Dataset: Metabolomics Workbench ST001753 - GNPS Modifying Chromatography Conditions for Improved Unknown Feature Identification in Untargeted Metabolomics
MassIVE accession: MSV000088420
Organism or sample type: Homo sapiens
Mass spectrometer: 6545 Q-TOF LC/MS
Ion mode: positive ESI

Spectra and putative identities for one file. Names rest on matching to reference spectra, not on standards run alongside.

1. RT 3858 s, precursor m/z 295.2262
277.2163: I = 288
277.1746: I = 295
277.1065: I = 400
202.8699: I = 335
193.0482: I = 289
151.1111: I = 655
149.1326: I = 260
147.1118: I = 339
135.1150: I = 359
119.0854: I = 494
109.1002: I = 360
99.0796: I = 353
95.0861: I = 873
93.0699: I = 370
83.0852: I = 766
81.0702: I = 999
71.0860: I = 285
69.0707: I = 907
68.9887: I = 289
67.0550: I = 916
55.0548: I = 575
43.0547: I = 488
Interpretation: The ion is C18H31O3+. Confidence 1.00.
Fragment ions: 43.0547: C3H7+ | 55.0548: C4H7+ | 67.0550: C5H7+ | 71.0860: C5H11+ | 81.0702: C6H9+ | 83.0852: C6H11+ | 93.0699: C7H9+ | 95.0861: C7H11+ | 99.0796: C6H11O+ | 109.1002: C8H13+ | 119.0854: C9H11+ | 149.1326: C11H17+ | 151.1111: C10H15O+ | 277.2163: C18H29O2+ (loss of H2O)

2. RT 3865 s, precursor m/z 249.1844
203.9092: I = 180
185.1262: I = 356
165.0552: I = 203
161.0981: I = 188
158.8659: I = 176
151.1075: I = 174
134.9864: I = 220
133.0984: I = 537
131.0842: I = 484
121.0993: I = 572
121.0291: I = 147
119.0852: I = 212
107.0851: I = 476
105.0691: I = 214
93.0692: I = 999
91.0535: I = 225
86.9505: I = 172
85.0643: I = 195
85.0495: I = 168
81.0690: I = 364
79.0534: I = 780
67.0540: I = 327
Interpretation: The ion is C16H25O2+. Confidence 0.99.
Fragment ions: 67.0540: C5H7+ | 79.0534: C6H7+ | 81.0690: C6H9+ | 85.0643: C5H9O+ | 91.0535: C7H7+ | 93.0692: C7H9+ | 105.0691: C8H9+ | 107.0851: C8H11+ | 119.0852: C9H11+ | 121.0291: C7H5O2+ | 131.0842: C10H11+

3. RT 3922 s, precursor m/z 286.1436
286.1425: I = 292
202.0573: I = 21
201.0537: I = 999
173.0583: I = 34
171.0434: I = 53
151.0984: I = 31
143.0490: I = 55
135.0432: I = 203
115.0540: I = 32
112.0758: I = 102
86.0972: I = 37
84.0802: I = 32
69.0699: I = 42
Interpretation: Piperine, C17H19NO3, [M+H]+, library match (level 2). SMILES O=C(C=CC=Cc1ccc2c(c1)OCO2)N1CCCCC1 No standard was run, so an isomer is possible.
Fragment ions: 69.0699: C5H9+ | 84.0802: C5H10N+ tetrahydropyridinium (piperidine type) | 86.0972: C5H12N+ | 112.0758: C6H10NO+ | 115.0540: C9H7+ | 135.0432: C8H7O2+ | 143.0490: C10H7O+ | 171.0434: C11H7O2+ | 173.0583: C11H9O2+ | 201.0537: C12H9O3+ (loss of C5H11N) | 286.1425: precursor

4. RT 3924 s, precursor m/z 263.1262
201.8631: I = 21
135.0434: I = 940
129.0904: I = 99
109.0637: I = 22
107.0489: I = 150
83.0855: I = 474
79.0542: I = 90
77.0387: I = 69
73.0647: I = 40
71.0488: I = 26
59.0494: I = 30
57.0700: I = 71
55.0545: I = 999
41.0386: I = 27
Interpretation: The ion is C15H19O4+. Confidence 1.00.
Chance of each structure for C15H20O5 [M+H-H2O]+: 3-(4-carboxy-4-methylpentoxy)-4-methylbenzoic acid, Cc1ccc(C(=O)O)cc1OCCCC(C)(C)C(=O)O (43%) | other (57%)
Fragment ions: 55.0545: C4H7+ | 57.0700: C4H9+ | 77.0387: C6H5+ | 79.0542: C6H7+ | 83.0855: C6H11+ | 107.0489: C7H7O+ | 129.0904: C7H13O2+ | 135.0434: C8H7O2+

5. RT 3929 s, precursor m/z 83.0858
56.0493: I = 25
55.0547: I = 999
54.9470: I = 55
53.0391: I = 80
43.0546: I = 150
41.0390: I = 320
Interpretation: The ion is C6H11+. Confidence 0.94.
Fragment ions: 41.0390: C3H5+ (loss of C3H6) | 43.0546: C3H7+ (loss of C3H4) | 53.0391: C4H5+ (loss of C2H6) | 55.0547: C4H7+ (loss of C2H4)

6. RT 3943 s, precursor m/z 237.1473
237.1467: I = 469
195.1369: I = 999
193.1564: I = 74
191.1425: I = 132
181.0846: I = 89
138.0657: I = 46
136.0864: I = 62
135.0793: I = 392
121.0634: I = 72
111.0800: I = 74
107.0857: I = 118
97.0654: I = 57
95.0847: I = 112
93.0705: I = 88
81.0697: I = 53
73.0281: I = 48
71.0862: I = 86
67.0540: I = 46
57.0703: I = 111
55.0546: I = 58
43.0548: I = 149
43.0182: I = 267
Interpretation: The ion is C14H21O3+. Confidence 1.00.
Chance of each structure for C14H22O4 [M+H-H2O]+: CCCCCc1oc(C(O)CC(=O)O)c(C)c1C (in silico) (13%) | CCCCCc1oc(CCC(=O)O)c(CO)c1C (in silico) (3%) | other (84%)
Fragment ions: 43.0182: C2H3O+ | 43.0548: C3H7+ | 55.0546: C4H7+ | 57.0703: C4H9+ | 67.0540: C5H7+ | 71.0862: C5H11+ | 73.0281: C3H5O2+ | 81.0697: C6H9+ | 93.0705: C7H9+ | 95.0847: C7H11+ | 97.0654: C6H9O+ | 107.0857: C8H11+ | 111.0800: C7H11O+ | 135.0793: C9H11O+ | 181.0846: C10H13O3+ (loss of C4H8) | 191.1425: C13H19O+ (loss of CH2O2) | 195.1369: C12H19O2+ (loss of C2H2O) | 237.1467: precursor

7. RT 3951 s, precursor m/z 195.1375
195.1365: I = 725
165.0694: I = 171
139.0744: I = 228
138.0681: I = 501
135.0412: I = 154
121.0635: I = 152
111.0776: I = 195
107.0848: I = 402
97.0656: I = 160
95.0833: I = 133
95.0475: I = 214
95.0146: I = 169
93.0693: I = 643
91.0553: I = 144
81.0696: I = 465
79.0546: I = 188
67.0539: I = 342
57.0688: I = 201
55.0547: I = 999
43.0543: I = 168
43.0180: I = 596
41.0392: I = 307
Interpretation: The ion is C12H19O2+. Confidence 1.00.
Fragment ions: 41.0392: C3H5+ | 43.0180: C2H3O+ | 43.0543: C3H7+ | 55.0547: C4H7+ | 57.0688: C4H9+ | 67.0539: C5H7+ | 79.0546: C6H7+ | 81.0696: C6H9+ | 93.0693: C7H9+ | 107.0848: C8H11+ (loss of C4H8O2) | 138.0681: C8H10O2+• | 195.1365: precursor

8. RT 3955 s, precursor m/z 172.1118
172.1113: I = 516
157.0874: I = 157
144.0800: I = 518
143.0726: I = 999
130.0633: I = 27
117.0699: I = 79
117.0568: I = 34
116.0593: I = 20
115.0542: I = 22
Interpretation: C12H14N+; most likely C12H13N as [M+H]+. No structure assigned. Confidence 0.95.
Chance of each structure for C12H13N [M+H]+: CCc1c[nH]cc1-c1ccccc1 (in silico) (15%) | N-ethylnaphthalen-1-amine, CCNc1cccc2ccccc12 (14%) | N-ethylnaphthalen-2-amine, CCNc1ccc2ccccc2c1 (9%) | other (62%)
Fragment ions: 117.0699: C9H9+ (loss of C3H5N) | 143.0726: C10H9N+• | 144.0800: C10H10N+ (loss of C2H4) | 157.0874: C11H11N+• | 172.1113: precursor

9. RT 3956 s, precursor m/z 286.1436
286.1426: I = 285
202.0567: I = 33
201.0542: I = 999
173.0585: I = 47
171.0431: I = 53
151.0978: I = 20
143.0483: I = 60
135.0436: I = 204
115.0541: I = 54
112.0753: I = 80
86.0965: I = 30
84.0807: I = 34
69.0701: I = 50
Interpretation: Neutral formula C17H19NO3 ([M+H]+); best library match Piperine, SMILES O=C(C=CC=Cc1ccc2c(c1)OCO2)N1CCCCC1.
Fragment ions: 69.0701: C5H9+ | 84.0807: C5H10N+ tetrahydropyridinium (piperidine type) | 86.0965: C5H12N+ | 112.0753: C6H10NO+ | 115.0541: C9H7+ | 135.0436: C8H7O2+ | 143.0483: C10H7O+ | 171.0431: C11H7O2+ | 173.0585: C11H9O2+ | 201.0542: C12H9O3+ (loss of C5H11N) | 286.1426: precursor

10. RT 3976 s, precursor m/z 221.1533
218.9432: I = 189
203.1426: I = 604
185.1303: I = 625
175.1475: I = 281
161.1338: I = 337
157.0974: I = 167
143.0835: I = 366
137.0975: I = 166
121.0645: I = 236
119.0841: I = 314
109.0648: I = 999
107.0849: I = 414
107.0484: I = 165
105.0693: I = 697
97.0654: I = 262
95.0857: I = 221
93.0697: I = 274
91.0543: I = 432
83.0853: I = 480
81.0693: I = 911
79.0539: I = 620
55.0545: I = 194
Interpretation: The ion is C14H21O2+. Confidence 0.99.
Fragment ions: 55.0545: C4H7+ | 79.0539: C6H7+ | 81.0693: C6H9+ | 83.0853: C6H11+ | 91.0543: C7H7+ | 93.0697: C7H9+ | 95.0857: C7H11+ | 97.0654: C6H9O+ | 105.0693: C8H9+ | 107.0484: C7H7O+ | 107.0849: C8H11+ | 109.0648: C7H9O+ | 121.0645: C8H9O+ | 175.1475: C13H19+ (loss of CH2O2) | 203.1426: C14H19O+ (loss of H2O)

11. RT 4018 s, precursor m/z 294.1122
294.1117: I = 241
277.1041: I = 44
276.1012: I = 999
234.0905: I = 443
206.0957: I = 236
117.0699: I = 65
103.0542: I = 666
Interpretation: oxaprozin, C18H15NO3, [M+H]+, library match (level 2). SMILES O=C(O)CCc1nc(-c2ccccc2)c(-c2ccccc2)o1 A positional isomer or stereoisomer could give the same spectrum.
Fragment ions: 103.0542: C8H7+ | 117.0699: C9H9+ | 206.0957: C15H12N+ (loss of C3H4O3) | 234.0905: C16H12NO+ (loss of C2H4O2) | 276.1012: C18H14NO2+ (loss of H2O) | 294.1117: precursor

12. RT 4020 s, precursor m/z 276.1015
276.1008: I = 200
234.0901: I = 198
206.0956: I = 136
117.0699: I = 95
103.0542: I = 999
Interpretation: oxaprozin, O=C(O)CCc1nc(-c2ccccc2)c(-c2ccccc2)o1; C18H15NO3, [M+H-H2O]+. No standard was run. Confidence 0.91.
Chance of each structure for C18H15NO3 [M+H-H2O]+: oxaprozin, O=C(O)CCc1nc(-c2ccccc2)c(-c2ccccc2)o1 (91%) | other (9%)
Fragment ions: 103.0542: C8H7+ | 117.0699: C9H9+ | 206.0956: C15H12N+ (loss of C3H2O2) | 234.0901: C16H12NO+ (loss of C2H2O) | 276.1008: precursor

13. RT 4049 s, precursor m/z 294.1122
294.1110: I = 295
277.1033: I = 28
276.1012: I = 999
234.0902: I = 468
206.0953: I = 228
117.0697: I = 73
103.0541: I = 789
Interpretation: [M+H]+ of oxaprozin (C18H15NO3); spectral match. O=C(O)CCc1nc(-c2ccccc2)c(-c2ccccc2)o1 Isomers are not excluded.
Fragment ions: 103.0541: C8H7+ | 117.0697: C9H9+ | 206.0953: C15H12N+ (loss of C3H4O3) | 234.0902: C16H12NO+ (loss of C2H4O2) | 276.1012: C18H14NO2+ (loss of H2O) | 294.1110: precursor

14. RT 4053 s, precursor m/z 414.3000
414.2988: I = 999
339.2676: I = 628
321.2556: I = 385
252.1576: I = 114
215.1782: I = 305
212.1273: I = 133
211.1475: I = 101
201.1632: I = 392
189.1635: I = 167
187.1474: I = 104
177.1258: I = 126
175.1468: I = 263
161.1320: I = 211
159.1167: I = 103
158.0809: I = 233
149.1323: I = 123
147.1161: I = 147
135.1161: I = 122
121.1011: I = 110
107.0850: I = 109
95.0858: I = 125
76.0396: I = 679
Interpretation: The ion is C26H40NO3+. Confidence 1.00.
Fragment ions: 76.0396: C2H6NO2+ | 95.0858: C7H11+ | 107.0850: C8H11+ | 121.1011: C9H13+ | 135.1161: C10H15+ | 147.1161: C11H15+ | 149.1323: C11H17+ | 158.0809: C7H12NO3+ | 159.1167: C12H15+ | 161.1320: C12H17+ | 175.1468: C13H19+ | 187.1474: C14H19+ | 189.1635: C14H21+ | 201.1632: C15H21+ | 211.1475: C16H19+ | 212.1273: C11H18NO3+ | 215.1782: C16H23+ | 252.1576: C14H22NO3+ | 321.2556: C24H33+ (loss of C2H7NO3) | 339.2676: C24H35O+ (loss of C2H5NO2) | 414.2988: precursor

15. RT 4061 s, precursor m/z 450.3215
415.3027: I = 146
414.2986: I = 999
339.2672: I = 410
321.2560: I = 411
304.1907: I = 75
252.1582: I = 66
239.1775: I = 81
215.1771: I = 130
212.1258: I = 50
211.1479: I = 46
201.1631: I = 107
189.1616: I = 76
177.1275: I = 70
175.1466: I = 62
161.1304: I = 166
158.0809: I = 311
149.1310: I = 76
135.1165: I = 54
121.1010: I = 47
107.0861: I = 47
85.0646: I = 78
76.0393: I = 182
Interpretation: Formula C26H43NO5, ion [M+H]+. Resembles Glycoursodeoxycholic acid (CC(CCC(=O)NCC(=O)O)C1CCC2C3C(O)CC4CC(O)CCC4(C)C3CCC12C) but not peak for peak; possibly an isomer. Could also be glycodeoxycholic acid (CC(CCC(=O)NCC(=O)O)C1CCC2C3CCC4CC(O)CCC4(C)C3CC(O)C12C).
Fragment ions: 76.0393: C2H6NO2+ | 85.0646: C5H9O+ | 107.0861: C8H11+ | 121.1010: C9H13+ | 135.1165: C10H15+ | 158.0809: C7H12NO3+ | 177.1275: C12H17O+ | 201.1631: C15H21+ | 211.1479: C16H19+ | 252.1582: C14H22NO3+ | 321.2560: C24H33+ | 339.2672: C24H35O+ | 414.2986: C26H40NO3+ (loss of 2 H2O)

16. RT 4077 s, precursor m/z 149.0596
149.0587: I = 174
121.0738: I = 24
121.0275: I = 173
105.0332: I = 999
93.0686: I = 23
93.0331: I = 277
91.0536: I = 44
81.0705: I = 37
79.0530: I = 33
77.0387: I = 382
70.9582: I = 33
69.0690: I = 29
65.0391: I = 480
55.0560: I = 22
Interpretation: The ion is C9H9O2+. Confidence 1.00.
Fragment ions: 65.0391: C5H5+ (loss of C4H4O2) | 77.0387: C6H5+ (loss of C3H4O2) | 91.0536: C7H7+ (loss of C2H2O2) | 93.0331: C6H5O+ (loss of C3H4O) | 105.0332: C7H5O+ (loss of C2H4O) | 121.0275: C7H5O2+ (loss of C2H4) | 149.0587: precursor

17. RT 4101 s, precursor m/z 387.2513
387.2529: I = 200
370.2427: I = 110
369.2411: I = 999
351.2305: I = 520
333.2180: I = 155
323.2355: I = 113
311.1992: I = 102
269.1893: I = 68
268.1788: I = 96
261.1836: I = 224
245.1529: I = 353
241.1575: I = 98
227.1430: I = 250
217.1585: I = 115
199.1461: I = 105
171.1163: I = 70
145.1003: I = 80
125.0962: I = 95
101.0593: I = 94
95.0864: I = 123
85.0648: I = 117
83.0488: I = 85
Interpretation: The ion is C24H35O4+. Likely class: Steroids and steroid derivatives. Confidence 1.00.
Chance of each structure: 12alpha-hydroxy-3-oxochola-4,6-dien-24-oate, CC(CCC(=O)O)C1CCC2C3C=CC4=CC(=O)CCC4(C)C3CC(O)C12C as [M+H]+ (21%) | 7alpha,12alpha-dihydroxy-3-oxochol-4-en-24-oate, CC(CCC(=O)O)C1CCC2C3C(O)CC4=CC(=O)CCC4(C)C3CC(O)C12C as [M+H-H2O]+ (3%) | other (76%)
Fragment ions: 83.0488: C5H7O+ | 85.0648: C5H9O+ | 101.0593: C5H9O2+ | 125.0962: C8H13O+ | 145.1003: C11H13+ | 171.1163: C13H15+ | 217.1585: C15H21O+ | 227.1430: C16H19O+ | 241.1575: C17H21O+ | 245.1529: C16H21O2+ | 261.1836: C17H25O2+ | 269.1893: C19H25O+ | 311.1992: C21H27O2+ (loss of C3H8O2) | 323.2355: C23H31O+ (loss of CH2O2 + H2O) | 351.2305: C24H31O2+ (loss of 2 H2O) | 369.2411: C24H33O3+ (loss of H2O) | 387.2529: precursor

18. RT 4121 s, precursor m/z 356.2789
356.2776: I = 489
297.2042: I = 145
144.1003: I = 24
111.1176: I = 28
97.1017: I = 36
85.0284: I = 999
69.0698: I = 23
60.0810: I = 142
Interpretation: Fragments are those of a acylcarnitine. Mass fits CAR 13:1, C20H37NO4, as [M+H]+. The chain is known only by its carbons and double bonds.
Fragment ions: 60.0810: C3H10N+ | 85.0284: C4H5O2+ | 297.2042: C17H29O4+ (loss of C3H9N) | 356.2776: precursor

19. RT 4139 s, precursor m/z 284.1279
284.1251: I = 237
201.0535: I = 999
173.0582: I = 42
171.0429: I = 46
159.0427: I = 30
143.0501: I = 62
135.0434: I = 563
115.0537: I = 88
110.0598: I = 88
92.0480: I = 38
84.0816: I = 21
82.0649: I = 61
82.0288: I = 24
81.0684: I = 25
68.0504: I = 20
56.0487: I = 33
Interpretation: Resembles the [M+H]+ spectrum of Piperine (O=C(C=CC=Cc1ccc2c(c1)OCO2)N1CCCCC1, m/z 286.1438); the precursor differs by -H2. That gives C17H17NO3 ([M+H]+). Reads as two fewer hydrogens (one more ring or double bond). The link is tentative.
Fragment ions: 82.0649: C5H8N+ | 110.0598: C6H8NO+ | 115.0537: C9H7+ | 135.0434: C8H7O2+ | 159.0427: C10H7O2+ | 171.0429: C11H7O2+ | 201.0535: C12H9O3+ (loss of C5H9N) | 284.1251: precursor

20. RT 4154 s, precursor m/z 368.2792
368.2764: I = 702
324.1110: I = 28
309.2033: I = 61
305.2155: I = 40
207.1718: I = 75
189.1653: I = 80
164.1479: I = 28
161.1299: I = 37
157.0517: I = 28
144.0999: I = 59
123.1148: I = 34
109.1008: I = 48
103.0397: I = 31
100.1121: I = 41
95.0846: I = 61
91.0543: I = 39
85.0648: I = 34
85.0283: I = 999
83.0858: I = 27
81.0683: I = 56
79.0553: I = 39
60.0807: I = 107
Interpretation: acylcarnitine; CAR 14:2; C21H37NO4; [M+H]+. Double-bond position and branching are not determined.
Fragment ions: 60.0807: C3H10N+ | 85.0283: C4H5O2+ | 95.0846: C7H11+ | 100.1121: C6H14N+ | 109.1008: C8H13+ | 368.2764: precursor

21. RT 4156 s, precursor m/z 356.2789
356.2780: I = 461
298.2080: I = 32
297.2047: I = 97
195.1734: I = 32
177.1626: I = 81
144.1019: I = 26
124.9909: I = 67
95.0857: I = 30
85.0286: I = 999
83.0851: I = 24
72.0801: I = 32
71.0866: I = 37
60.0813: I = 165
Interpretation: Fragments are those of a acylcarnitine. Mass fits CAR 13:1, C20H37NO4, as [M+H]+.
Fragment ions: 60.0813: C3H10N+ | 85.0286: C4H5O2+ | 177.1626: C13H21+ | 297.2047: C17H29O4+ (loss of C3H9N) | 356.2780: precursor

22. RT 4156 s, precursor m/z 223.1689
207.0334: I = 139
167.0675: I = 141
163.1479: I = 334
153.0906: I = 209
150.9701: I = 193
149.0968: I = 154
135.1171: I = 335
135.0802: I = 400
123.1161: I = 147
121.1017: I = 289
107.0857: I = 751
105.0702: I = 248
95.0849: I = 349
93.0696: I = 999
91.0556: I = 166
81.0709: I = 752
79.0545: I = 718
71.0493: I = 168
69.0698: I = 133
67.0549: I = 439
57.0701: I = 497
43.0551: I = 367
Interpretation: The ion is C14H23O2+. Confidence 1.00.
Fragment ions: 57.0701: C4H9+ | 67.0549: C5H7+ | 69.0698: C5H9+ | 71.0493: C4H7O+ | 79.0545: C6H7+ | 93.0696: C7H9+ | 95.0849: C7H11+ | 105.0702: C8H9+ | 107.0857: C8H11+ | 121.1017: C9H13+ | 123.1161: C9H15+ | 135.0802: C9H11O+ (loss of C5H12O) | 135.1171: C10H15+ (loss of C4H8O2) | 153.0906: C9H13O2+ (loss of C5H10) | 163.1479: C12H19+ (loss of C2H4O2)

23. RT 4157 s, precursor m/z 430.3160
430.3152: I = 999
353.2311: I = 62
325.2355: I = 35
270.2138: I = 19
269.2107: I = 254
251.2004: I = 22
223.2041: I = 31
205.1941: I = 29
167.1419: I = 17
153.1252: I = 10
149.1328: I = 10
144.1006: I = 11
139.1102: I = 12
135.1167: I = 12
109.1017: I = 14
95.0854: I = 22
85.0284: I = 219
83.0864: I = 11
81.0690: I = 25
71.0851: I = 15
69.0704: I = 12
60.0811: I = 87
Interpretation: [M+H]+ of CAR 16:1;O2, C23H43NO6 (rule-based lipid annotation). Only the carbons, unsaturation and extra oxygens of the chain are known.
Fragment ions: 60.0811: C3H10N+ | 69.0704: C5H9+ | 71.0851: C5H11+ | 81.0690: C6H9+ | 85.0284: C4H5O2+ | 95.0854: C7H11+ | 109.1017: C8H13+ | 135.1167: C10H15+ | 144.1006: C7H14NO2+ | 149.1328: C11H17+ | 167.1419: C11H19O+ | 205.1941: C15H25+ | 223.2041: C15H27O+ | 251.2004: C16H27O2+ | 269.2107: C16H29O3+ | 325.2355: C19H33O4+ | 353.2311: C20H33O5+ (loss of C3H11NO) | 430.3152: precursor

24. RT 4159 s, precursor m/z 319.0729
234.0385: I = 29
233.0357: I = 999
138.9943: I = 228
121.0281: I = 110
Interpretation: Fenofibric acid, CC(C)(Oc1ccc(C(=O)c2ccc(Cl)cc2)cc1)C(=O)O; C17H15ClO4, [M+H]+. No standard was run. Confidence 0.97.
Chance of each structure for C17H15ClO4 [M+H]+: Fenofibric acid, CC(C)(Oc1ccc(C(=O)c2ccc(Cl)cc2)cc1)C(=O)O (97%) | other (3%)
Fragment ions: 121.0281: C7H5O2+ | 138.9943: C7H4ClO+ | 233.0357: C13H10ClO2+ (loss of C4H6O2)

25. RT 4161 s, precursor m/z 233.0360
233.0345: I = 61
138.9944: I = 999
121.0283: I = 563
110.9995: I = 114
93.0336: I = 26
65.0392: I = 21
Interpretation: C13H10ClO2+; most likely C13H9ClO2 as [M+H]+. No structure assigned. Likely class: Benzene and substituted derivatives. Confidence 0.99.
Chance of each structure for C13H9ClO2 [M+H]+: 4-Chloro-4'-hydroxybenzophenone, O=C(c1ccc(O)cc1)c1ccc(Cl)cc1 (7%) | (4-chlorophenyl)-(2-hydroxyphenyl)methanone, O=C(c1ccc(Cl)cc1)c1ccccc1O (4%) | other (89%)
Fragment ions: 110.9995: C6H4Cl+ | 121.0283: C7H5O2+ | 138.9944: C7H4ClO+ (loss of C6H6O) | 233.0345: precursor
